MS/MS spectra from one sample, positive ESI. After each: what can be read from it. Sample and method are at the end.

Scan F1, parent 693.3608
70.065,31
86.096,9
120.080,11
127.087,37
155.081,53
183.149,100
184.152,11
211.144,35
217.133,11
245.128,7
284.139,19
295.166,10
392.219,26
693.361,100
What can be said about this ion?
C36H49N6O8+; most likely C36H48N6O8 as [M+H]+. No structure assigned. Likely class: Polypeptides. Confidence 0.93. Observed at 5.9 min.
Peak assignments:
70.065 C4H8N+
86.096 C5H12N+
127.087 C6H11N2O+
155.081 C7H11N2O2+
211.144 C11H19N2O2+
217.133 C13H17N2O+
245.128 C14H17N2O2+
284.139 C16H18N3O2+
693.361 precursor

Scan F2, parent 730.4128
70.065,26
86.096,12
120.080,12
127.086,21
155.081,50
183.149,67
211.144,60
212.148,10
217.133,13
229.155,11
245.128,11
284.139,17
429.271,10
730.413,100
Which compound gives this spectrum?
C36H56N7O9+; most likely C36H55N7O9 as [M+H]+. No structure assigned. Likely class: Polypeptides. Confidence 0.95. Observed at 6.1 min.
Peak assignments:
70.065 C4H8N+
86.096 C5H12N+
127.086 C6H11N2O+
155.081 C7H11N2O2+
211.144 C11H19N2O2+
217.133 C13H17N2O+
229.155 C11H21N2O3+
245.128 C14H17N2O2+
284.139 C16H18N3O2+
429.271 C20H37N4O6+
730.413 precursor

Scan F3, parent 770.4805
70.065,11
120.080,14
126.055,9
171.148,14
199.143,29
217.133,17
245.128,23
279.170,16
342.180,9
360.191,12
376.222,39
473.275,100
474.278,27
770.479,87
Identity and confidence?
C40H64N7O8+; most likely C40H63N7O8 as [M+H]+. No structure assigned. Likely class: Polypeptides. Confidence 0.95. Observed at 7.1 min.
Candidates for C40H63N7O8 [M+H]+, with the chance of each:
CC(C)CC(NC(=O)C(Cc1ccccc1)NC(=O)C1CCCN1C(=O)C1CCCN1C(=O)C(NC(=O)C(NC(=O)C(N)C(C)C)C(C)C)C(C)C)C(=O)O (in silico): 0.15
not listed: 0.85
Peak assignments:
70.065 C4H8N+
126.055 C6H8NO2+
171.148 C9H19N2O+
199.143 C10H19N2O2+
217.133 C13H17N2O+
245.128 C14H17N2O2+
279.170 C15H23N2O3+
342.180 C19H24N3O3+
473.275 C25H37N4O5+
770.479 precursor

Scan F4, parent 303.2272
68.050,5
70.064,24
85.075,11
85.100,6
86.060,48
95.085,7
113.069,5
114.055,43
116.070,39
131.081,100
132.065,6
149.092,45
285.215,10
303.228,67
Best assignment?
C15H31N2O4+; most likely C15H30N2O4 as [M+H]+. No structure assigned. Confidence 0.99. Observed at 7.6 min.
Peak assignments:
68.050 C4H6N+
70.064 C4H8N+
85.075 C4H9N2+
85.100 C6H13+
86.060 C4H8NO+
95.085 C7H11+
114.055 C5H8NO2+
116.070 C5H10NO2+
131.081 C5H11N2O2+
132.065 C5H10NO3+
149.092 C5H13N2O3+
285.215 C15H29N2O3+ (loss of H2O)
303.228 precursor

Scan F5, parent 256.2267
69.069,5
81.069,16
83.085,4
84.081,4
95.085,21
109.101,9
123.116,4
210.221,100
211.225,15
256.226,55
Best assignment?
C15H30NO2+; most likely C15H29NO2 as [M+H]+. No structure assigned. Confidence 0.98. Observed at 9.3 min.
Peak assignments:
69.069 C5H9+
81.069 C6H9+
84.081 C5H10N+
95.085 C7H11+
109.101 C8H13+
123.116 C9H15+
210.221 C14H28N+ (loss of CH2O2)
256.226 precursor

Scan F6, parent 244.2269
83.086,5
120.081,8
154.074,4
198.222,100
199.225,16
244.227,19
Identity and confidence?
C14H30NO2+; most likely C14H29NO2 as [M+H]+. No structure assigned. Likely class: Carboxylic acids and derivatives. Confidence 0.86. Observed at 9.4 min.
Candidates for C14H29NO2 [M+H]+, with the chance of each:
2-Amino-tetradecanoic acid, CCCCCCCCCCCCC(N)C(=O)O: 0.45
CC(C)CCCCCCCCCC(N)C(=O)O (in silico): 0.06
not listed: 0.49
Peak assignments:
83.086 C6H11+
198.222 C13H28N+ (loss of CH2O2)
244.227 precursor

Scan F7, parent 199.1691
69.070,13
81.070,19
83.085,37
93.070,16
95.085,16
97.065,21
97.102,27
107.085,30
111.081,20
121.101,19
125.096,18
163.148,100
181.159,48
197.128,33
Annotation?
Level 2: 3-hydroxylauric acid | C12H24O3 | [M+H-H2O]+ | CCCCCCCCCC(O)CC(=O)O In shorthand, FA 12:0;O. Branching and double-bond position are not determined by this spectrum. (Organic acids and derivatives / Hydroxy acids and derivatives). Observed at 11.6 min.
Peak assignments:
81.070 C6H9+
83.085 C6H11+
93.070 C7H9+
95.085 C7H11+
97.065 C6H9O+
97.102 C7H13+
107.085 C8H11+ (loss of C4H12O2)
111.081 C7H11O+ (loss of C5H12O)
121.101 C9H13+ (loss of C3H10O2)
125.096 C8H13O+ (loss of C4H10O)
163.148 C12H19+ (loss of 2 H2O)
181.159 C12H21O+ (loss of H2O)

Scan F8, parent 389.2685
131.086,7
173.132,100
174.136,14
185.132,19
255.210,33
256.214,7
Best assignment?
C24H37O4+; most likely C24H36O4 as [M+H]+. No structure assigned. Likely class: Prenol lipids. Confidence 0.99. Observed at 13.0 min.
Candidates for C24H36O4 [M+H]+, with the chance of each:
CC(C)c1ccc2c(c1)CCC1C(C)(C(=O)OCCOCCO)CCCC21C: 0.48
CC(C)c1ccc2c(c1)CCC1CC(C)(C(=O)OCCOCCO)CCC21C: 0.10
not listed: 0.42
Peak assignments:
131.086 C10H11+
173.132 C13H17+
185.132 C14H17+
255.210 C19H27+

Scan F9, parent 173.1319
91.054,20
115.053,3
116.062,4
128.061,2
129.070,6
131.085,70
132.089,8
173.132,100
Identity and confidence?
Composition C13H17+; not identified further. Confidence 1.00. Observed at 13.1 min.
Peak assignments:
91.054 C7H7+ (loss of C6H10)
129.070 C10H9+ (loss of C3H8)
131.085 C10H11+ (loss of C3H6)
173.132 precursor

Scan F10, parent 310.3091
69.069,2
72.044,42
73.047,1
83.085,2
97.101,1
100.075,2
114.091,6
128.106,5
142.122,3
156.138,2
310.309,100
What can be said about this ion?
Tentative composition C20H40NO+. Confidence 0.75. Observed at 16.7 min.
Peak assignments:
69.069 C5H9+
72.044 C3H6NO+
83.085 C6H11+
100.075 C5H10NO+
114.091 C6H12NO+
128.106 C7H14NO+
142.122 C8H16NO+
156.138 C9H18NO+
310.309 precursor

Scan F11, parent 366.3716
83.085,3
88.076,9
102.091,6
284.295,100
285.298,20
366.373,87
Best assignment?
Composition C24H48NO+; not identified further. Likely class: Fatty Acyls. Confidence 1.00. Observed at 18.8 min.
Peak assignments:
88.076 C4H10NO+
102.091 C5H12NO+
284.295 C18H38NO+ (loss of C6H10)
366.373 precursor

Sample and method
Species: Burkholderia
Instrument: impact
This injection: extract: solid-phase extraction; medium: LB; strain: Burkholderia thailandensis E264; time: 48 h
Study: Burkholderia trimethoprim LB
Accession: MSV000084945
